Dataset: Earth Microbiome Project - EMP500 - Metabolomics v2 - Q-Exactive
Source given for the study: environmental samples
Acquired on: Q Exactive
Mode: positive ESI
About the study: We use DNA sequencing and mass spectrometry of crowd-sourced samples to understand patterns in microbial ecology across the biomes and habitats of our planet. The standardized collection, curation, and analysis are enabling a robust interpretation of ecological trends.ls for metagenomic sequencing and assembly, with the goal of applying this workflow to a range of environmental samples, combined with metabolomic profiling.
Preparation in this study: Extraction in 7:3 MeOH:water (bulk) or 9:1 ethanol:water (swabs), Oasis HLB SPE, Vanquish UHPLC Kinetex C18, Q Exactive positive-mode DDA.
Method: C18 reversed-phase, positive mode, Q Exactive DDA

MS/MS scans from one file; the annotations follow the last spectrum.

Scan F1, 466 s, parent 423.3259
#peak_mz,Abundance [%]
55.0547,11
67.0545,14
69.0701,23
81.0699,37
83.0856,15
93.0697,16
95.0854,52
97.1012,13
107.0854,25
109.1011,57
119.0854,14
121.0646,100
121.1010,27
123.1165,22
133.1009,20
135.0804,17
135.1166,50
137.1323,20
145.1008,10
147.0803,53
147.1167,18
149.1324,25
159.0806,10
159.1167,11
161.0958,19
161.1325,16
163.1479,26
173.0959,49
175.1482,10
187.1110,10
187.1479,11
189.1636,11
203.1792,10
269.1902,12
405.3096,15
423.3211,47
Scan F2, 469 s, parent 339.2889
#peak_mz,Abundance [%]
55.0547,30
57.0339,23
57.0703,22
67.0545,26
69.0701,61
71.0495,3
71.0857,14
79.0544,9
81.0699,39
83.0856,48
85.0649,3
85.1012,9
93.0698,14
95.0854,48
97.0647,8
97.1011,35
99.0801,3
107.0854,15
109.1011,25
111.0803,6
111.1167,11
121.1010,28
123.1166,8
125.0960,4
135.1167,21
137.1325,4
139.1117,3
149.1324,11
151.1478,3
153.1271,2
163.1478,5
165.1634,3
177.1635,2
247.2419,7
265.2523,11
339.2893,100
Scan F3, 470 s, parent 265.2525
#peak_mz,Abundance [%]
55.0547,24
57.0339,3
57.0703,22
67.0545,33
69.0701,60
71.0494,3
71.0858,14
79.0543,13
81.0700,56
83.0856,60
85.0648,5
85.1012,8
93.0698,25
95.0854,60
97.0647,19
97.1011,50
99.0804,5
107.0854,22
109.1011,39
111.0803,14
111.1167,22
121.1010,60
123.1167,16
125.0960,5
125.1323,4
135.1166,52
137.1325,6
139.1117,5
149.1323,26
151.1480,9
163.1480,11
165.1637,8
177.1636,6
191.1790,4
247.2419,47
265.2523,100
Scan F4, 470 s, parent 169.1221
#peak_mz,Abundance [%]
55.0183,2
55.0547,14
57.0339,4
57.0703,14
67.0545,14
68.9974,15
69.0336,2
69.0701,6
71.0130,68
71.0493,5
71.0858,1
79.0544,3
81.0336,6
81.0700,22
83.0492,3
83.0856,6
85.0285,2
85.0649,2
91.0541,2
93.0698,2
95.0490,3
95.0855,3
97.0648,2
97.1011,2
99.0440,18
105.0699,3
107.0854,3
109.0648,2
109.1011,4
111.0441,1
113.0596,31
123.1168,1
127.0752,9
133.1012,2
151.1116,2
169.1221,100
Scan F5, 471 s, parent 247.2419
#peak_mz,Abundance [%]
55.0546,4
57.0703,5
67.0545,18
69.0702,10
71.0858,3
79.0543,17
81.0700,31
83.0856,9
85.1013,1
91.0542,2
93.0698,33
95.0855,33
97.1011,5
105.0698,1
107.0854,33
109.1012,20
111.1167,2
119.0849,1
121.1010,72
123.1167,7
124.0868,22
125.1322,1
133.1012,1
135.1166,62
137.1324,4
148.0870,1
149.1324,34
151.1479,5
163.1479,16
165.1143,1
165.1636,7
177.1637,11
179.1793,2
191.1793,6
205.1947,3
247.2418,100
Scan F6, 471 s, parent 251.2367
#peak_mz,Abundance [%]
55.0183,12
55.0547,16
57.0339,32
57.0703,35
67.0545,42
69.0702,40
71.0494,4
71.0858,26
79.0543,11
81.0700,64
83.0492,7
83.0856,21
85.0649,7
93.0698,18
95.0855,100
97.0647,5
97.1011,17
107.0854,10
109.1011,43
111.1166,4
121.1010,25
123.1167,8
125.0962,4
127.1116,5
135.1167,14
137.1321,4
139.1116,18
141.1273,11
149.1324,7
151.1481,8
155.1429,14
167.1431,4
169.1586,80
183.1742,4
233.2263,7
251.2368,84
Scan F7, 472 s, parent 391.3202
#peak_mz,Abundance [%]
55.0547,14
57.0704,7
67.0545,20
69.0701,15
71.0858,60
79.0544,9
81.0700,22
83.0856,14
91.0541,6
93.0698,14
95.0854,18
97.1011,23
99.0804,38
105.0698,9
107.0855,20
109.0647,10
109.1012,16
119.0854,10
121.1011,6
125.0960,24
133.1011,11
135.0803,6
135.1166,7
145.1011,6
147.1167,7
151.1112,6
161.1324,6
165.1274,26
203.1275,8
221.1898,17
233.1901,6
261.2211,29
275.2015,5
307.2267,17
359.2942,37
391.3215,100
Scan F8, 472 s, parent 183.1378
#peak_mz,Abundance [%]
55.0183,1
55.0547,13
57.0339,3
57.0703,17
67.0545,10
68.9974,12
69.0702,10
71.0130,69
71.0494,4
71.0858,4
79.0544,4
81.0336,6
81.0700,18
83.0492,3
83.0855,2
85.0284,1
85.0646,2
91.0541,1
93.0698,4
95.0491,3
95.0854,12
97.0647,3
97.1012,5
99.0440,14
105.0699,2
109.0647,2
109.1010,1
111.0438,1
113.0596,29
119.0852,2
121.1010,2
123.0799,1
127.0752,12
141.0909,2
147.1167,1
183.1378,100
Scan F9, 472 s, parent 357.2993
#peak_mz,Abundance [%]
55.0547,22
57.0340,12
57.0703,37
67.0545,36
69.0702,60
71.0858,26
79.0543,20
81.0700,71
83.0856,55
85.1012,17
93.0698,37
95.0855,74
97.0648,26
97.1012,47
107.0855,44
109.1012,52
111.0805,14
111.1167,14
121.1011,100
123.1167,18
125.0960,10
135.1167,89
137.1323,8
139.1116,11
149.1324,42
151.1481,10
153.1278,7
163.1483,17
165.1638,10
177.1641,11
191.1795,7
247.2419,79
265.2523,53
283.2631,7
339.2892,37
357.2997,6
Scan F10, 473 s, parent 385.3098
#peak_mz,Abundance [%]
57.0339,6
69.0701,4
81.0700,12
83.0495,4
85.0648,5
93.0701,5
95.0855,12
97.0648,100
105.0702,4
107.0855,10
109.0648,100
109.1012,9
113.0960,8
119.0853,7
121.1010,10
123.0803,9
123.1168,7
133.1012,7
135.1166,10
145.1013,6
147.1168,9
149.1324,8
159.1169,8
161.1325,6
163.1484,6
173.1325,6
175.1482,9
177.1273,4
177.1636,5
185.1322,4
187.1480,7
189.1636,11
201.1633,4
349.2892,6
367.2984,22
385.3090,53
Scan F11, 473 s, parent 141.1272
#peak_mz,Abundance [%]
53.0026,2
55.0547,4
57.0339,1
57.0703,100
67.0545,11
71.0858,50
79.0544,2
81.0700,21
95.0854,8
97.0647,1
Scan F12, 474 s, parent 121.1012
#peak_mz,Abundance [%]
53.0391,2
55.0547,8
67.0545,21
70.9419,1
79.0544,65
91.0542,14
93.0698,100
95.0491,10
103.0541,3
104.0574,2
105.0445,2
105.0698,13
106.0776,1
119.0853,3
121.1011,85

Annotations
F1 (423.3259): The ion is C29H43O2+. Class: Steroids and steroid derivatives.
Annotated peaks: 55.0547: C4H7+ | 67.0545: C5H7+ | 69.0701: C5H9+ | 81.0699: C6H9+ | 83.0856: C6H11+ | 93.0697: C7H9+ | 95.0854: C7H11+ | 97.1012: C7H13+ | 107.0854: C8H11+ | 109.1011: C8H13+ | 119.0854: C9H11+ | 121.0646: C8H9O+ | 123.1165: C9H15+ | 135.0804: C9H11O+ | 137.1323: C10H17+ | 145.1008: C11H13+ | 147.0803: C10H11O+ | 147.1167: C11H15+ | 149.1324: C11H17+ | 159.0806: C11H11O+ | 159.1167: C12H15+ | 161.0958: C11H13O+ | 161.1325: C12H17+ | 163.1479: C12H19+ | 173.0959: C12H13O+ | 175.1482: C13H19+ | 187.1110: C13H15O+ | 187.1479: C14H19+ | 189.1636: C14H21+ | 203.1792: C15H23+ | 269.1902: C19H25O+ | 423.3211: C29H43O2+ (precursor)
F2 (339.2889): The ion is C21H39O3+.
Annotated peaks: 55.0547: C4H7+ | 57.0339: C3H5O+ | 57.0703: C4H9+ | 67.0545: C5H7+ | 69.0701: C5H9+ | 71.0495: C4H7O+ | 71.0857: C5H11+ | 79.0544: C6H7+ | 81.0699: C6H9+ | 83.0856: C6H11+ | 85.0649: C5H9O+ | 85.1012: C6H13+ | 93.0698: C7H9+ | 95.0854: C7H11+ | 97.0647: C6H9O+ | 97.1011: C7H13+ | 99.0801: C6H11O+ | 107.0854: C8H11+ | 109.1011: C8H13+ | 111.0803: C7H11O+ | 111.1167: C8H15+ | 123.1166: C9H15+ | 125.0960: C8H13O+ | 137.1325: C10H17+ | 139.1117: C9H15O+ | 149.1324: C11H17+ | 151.1478: C11H19+ | 163.1478: C12H19+ | 165.1634: C12H21+ | 247.2419: C18H31+ (C3H8O3 lost) | 265.2523: C18H33O+ (C3H6O2 lost) | 339.2893: C21H39O3+ (precursor)
F3 (265.2525): The ion is C18H33O+. Class: Fatty Acyls. (p = 1.00).
Annotated peaks: 55.0547: C4H7+ | 57.0339: C3H5O+ | 57.0703: C4H9+ | 67.0545: C5H7+ | 69.0701: C5H9+ | 71.0494: C4H7O+ | 71.0858: C5H11+ | 79.0543: C6H7+ | 81.0700: C6H9+ | 83.0856: C6H11+ | 85.0648: C5H9O+ | 85.1012: C6H13+ | 93.0698: C7H9+ | 95.0854: C7H11+ | 97.0647: C6H9O+ | 97.1011: C7H13+ | 99.0804: C6H11O+ | 107.0854: C8H11+ | 109.1011: C8H13+ | 111.0803: C7H11O+ | 111.1167: C8H15+ | 123.1167: C9H15+ | 125.0960: C8H13O+ | 125.1323: C9H17+ | 137.1325: C10H17+ | 139.1117: C9H15O+ | 149.1323: C11H17+ | 151.1480: C11H19+ | 163.1480: C12H19+ | 165.1637: C12H21+ | 177.1636: C13H21+ (C5H12O lost) | 191.1790: C14H23+ (C4H10O lost) | 247.2419: C18H31+ (H2O lost) | 265.2523: C18H33O+ (precursor)
F4 (169.1221): The ion is C10H17O2+.
Annotated peaks: 55.0547: C4H7+ | 57.0339: C3H5O+ | 57.0703: C4H9+ | 67.0545: C5H7+ | 68.9974: C3HO2+ | 69.0701: C5H9+ | 71.0130: C3H3O2+ (C7H14 lost) | 71.0493: C4H7O+ (C6H10O lost) | 79.0544: C6H7+ (C4H10O2 lost) | 81.0336: C5H5O+ (C5H12O lost) | 81.0700: C6H9+ (C4H8O2 lost) | 83.0492: C5H7O+ (C5H10O lost) | 83.0856: C6H11+ (C4H6O2 lost) | 95.0490: C6H7O+ (C4H10O lost) | 95.0855: C7H11+ (C3H6O2 lost) | 99.0440: C5H7O2+ (C5H10 lost) | 105.0699: C8H9+ (C2H8O2 lost) | 109.1011: C8H13+ (C2H4O2 lost) | 113.0596: C6H9O2+ (C4H8 lost) | 127.0752: C7H11O2+ (C3H6 lost) | 169.1221: C10H17O2+ (precursor)
F5 (247.2419): The ion is C18H31+.
Annotated peaks: 55.0546: C4H7+ | 57.0703: C4H9+ | 67.0545: C5H7+ | 69.0702: C5H9+ | 71.0858: C5H11+ | 79.0543: C6H7+ | 81.0700: C6H9+ | 83.0856: C6H11+ | 93.0698: C7H9+ | 95.0855: C7H11+ | 97.1011: C7H13+ | 107.0854: C8H11+ | 109.1012: C8H13+ | 123.1167: C9H15+ | 137.1324: C10H17+ | 149.1324: C11H17+ (C7H14 lost) | 151.1479: C11H19+ (C7H12 lost) | 163.1479: C12H19+ (C6H12 lost) | 165.1636: C12H21+ (C6H10 lost) | 177.1637: C13H21+ (C5H10 lost) | 191.1793: C14H23+ (C4H8 lost) | 205.1947: C15H25+ (C3H6 lost) | 247.2418: C18H31+ (precursor)
F6 (251.2367): Ion C17H31O+, likely [M+H]+ of C17H30O; structure open. Class: Organooxygen compounds.
Possible structures for C17H30O [M+H]+ (probability): 0.11 CCCCCCCCC(=O)C=CC1CCCCC1 (in silico) | 0.89 none of these
Annotated peaks: 55.0183: C3H3O+ | 55.0547: C4H7+ | 57.0339: C3H5O+ | 57.0703: C4H9+ | 67.0545: C5H7+ | 69.0702: C5H9+ | 71.0494: C4H7O+ | 71.0858: C5H11+ | 79.0543: C6H7+ | 81.0700: C6H9+ | 83.0492: C5H7O+ | 83.0856: C6H11+ | 85.0649: C5H9O+ | 93.0698: C7H9+ | 95.0855: C7H11+ | 97.0647: C6H9O+ | 97.1011: C7H13+ | 107.0854: C8H11+ | 109.1011: C8H13+ | 123.1167: C9H15+ | 125.0962: C8H13O+ | 127.1116: C8H15O+ | 139.1116: C9H15O+ | 141.1273: C9H17O+ | 149.1324: C11H17+ | 151.1481: C11H19+ | 155.1429: C10H19O+ (C7H12 lost) | 169.1586: C11H21O+ (C6H10 lost) | 233.2263: C17H29+ (H2O lost) | 251.2368: C17H31O+ (precursor)
F7 (391.3202): Tentative composition C25H43O3+. (p = 0.69).
Annotated peaks: 55.0547: C4H7+ | 57.0704: C4H9+ | 67.0545: C5H7+ | 69.0701: C5H9+ | 71.0858: C5H11+ | 79.0544: C6H7+ | 81.0700: C6H9+ | 83.0856: C6H11+ | 91.0541: C7H7+ | 93.0698: C7H9+ | 95.0854: C7H11+ | 97.1011: C7H13+ | 99.0804: C6H11O+ | 105.0698: C8H9+ | 107.0855: C8H11+ | 109.0647: C7H9O+ | 109.1012: C8H13+ | 119.0854: C9H11+ | 125.0960: C8H13O+ | 135.0803: C9H11O+ | 145.1011: C11H13+ | 147.1167: C11H15+ | 151.1112: C10H15O+ | 161.1324: C12H17+ | 165.1274: C11H17O+ | 221.1898: C15H25O+ | 233.1901: C16H25O+ | 261.2211: C18H29O+ | 307.2267: C19H31O3+ (C6H12 lost) | 359.2942: C24H39O2+ (CH4O lost) | 391.3215: C25H43O3+ (precursor)
F8 (183.1378): The ion is C11H19O2+. (p = 1.00).
Annotated peaks: 55.0547: C4H7+ | 57.0339: C3H5O+ | 57.0703: C4H9+ | 67.0545: C5H7+ | 68.9974: C3HO2+ | 69.0702: C5H9+ | 71.0130: C3H3O2+ | 71.0494: C4H7O+ | 71.0858: C5H11+ | 79.0544: C6H7+ | 81.0336: C5H5O+ | 81.0700: C6H9+ | 83.0492: C5H7O+ | 93.0698: C7H9+ (C4H10O2 lost) | 95.0854: C7H11+ (C4H8O2 lost) | 97.0647: C6H9O+ (C5H10O lost) | 97.1012: C7H13+ (C4H6O2 lost) | 99.0440: C5H7O2+ (C6H12 lost) | 113.0596: C6H9O2+ (C5H10 lost) | 127.0752: C7H11O2+ (C4H8 lost) | 183.1378: C11H19O2+ (precursor)
F9 (357.2993): Lipid MG 18:1 (C21H40O4, [M+H]+); chains and positions are not fixed. (p = 0.97).
Annotated peaks: 55.0547: C4H7+ | 57.0340: C3H5O+ | 57.0703: C4H9+ | 67.0545: C5H7+ | 69.0702: C5H9+ | 71.0858: C5H11+ | 79.0543: C6H7+ | 81.0700: C6H9+ | 83.0856: C6H11+ | 85.1012: C6H13+ | 93.0698: C7H9+ | 95.0855: C7H11+ | 97.0648: C6H9O+ | 97.1012: C7H13+ | 107.0855: C8H11+ | 109.1012: C8H13+ | 111.0805: C7H11O+ | 111.1167: C8H15+ | 123.1167: C9H15+ | 125.0960: C8H13O+ | 137.1323: C10H17+ | 139.1116: C9H15O+ | 149.1324: C11H17+ | 151.1481: C11H19+ | 153.1278: C10H17O+ | 163.1483: C12H19+ | 165.1638: C12H21+ | 177.1641: C13H21+ | 191.1795: C14H23+ | 247.2419: C18H31+ | 265.2523: C18H33O+ (C3H8O3 lost) | 283.2631: C18H35O2+ (C3H6O2 lost) | 339.2892: C21H39O3+ (H2O lost) | 357.2997: C21H41O4+ (precursor)
F10 (385.3098): Ion C26H41O2+, likely [M+H]+ of C26H40O2; structure open.
Possible structures for C26H40O2 [M+H]+ (probability): 0.10 CC(C=CC(C)(C)O)C1CCC2C3CCC4=CC(=O)CCC4(C)C3CCC12C | 0.90 none of these
Annotated peaks: 57.0339: C3H5O+ | 81.0700: C6H9+ | 83.0495: C5H7O+ | 85.0648: C5H9O+ | 93.0701: C7H9+ | 95.0855: C7H11+ | 97.0648: C6H9O+ | 105.0702: C8H9+ | 107.0855: C8H11+ | 109.0648: C7H9O+ | 109.1012: C8H13+ | 113.0960: C7H13O+ | 119.0853: C9H11+ | 123.0803: C8H11O+ | 123.1168: C9H15+ | 145.1013: C11H13+ | 147.1168: C11H15+ | 149.1324: C11H17+ | 159.1169: C12H15+ | 161.1325: C12H17+ | 163.1484: C12H19+ | 173.1325: C13H17+ | 175.1482: C13H19+ | 177.1273: C12H17O+ | 177.1636: C13H21+ | 187.1480: C14H19+ | 189.1636: C14H21+ | 349.2892: C26H37+ (2 H2O lost) | 367.2984: C26H39O+ (H2O lost) | 385.3090: C26H41O2+ (precursor)
F11 (141.1272): The ion is C9H17O+.
Annotated peaks: 57.0703: C4H9+ (C5H8O lost) | 67.0545: C5H7+ (C4H10O lost) | 71.0858: C5H11+ (C4H6O lost) | 81.0700: C6H9+ (C3H8O lost) | 95.0854: C7H11+ (C2H6O lost)
F12 (121.1012): The ion is C9H13+. Possibly formed in the source.
Annotated peaks: 55.0547: C4H7+ (C5H6 lost) | 67.0545: C5H7+ (C4H6 lost) | 79.0544: C6H7+ (C3H6 lost) | 91.0542: C7H7+ (C2H6 lost) | 93.0698: C7H9+ (C2H4 lost) | 105.0698: C8H9+ (CH4 lost)
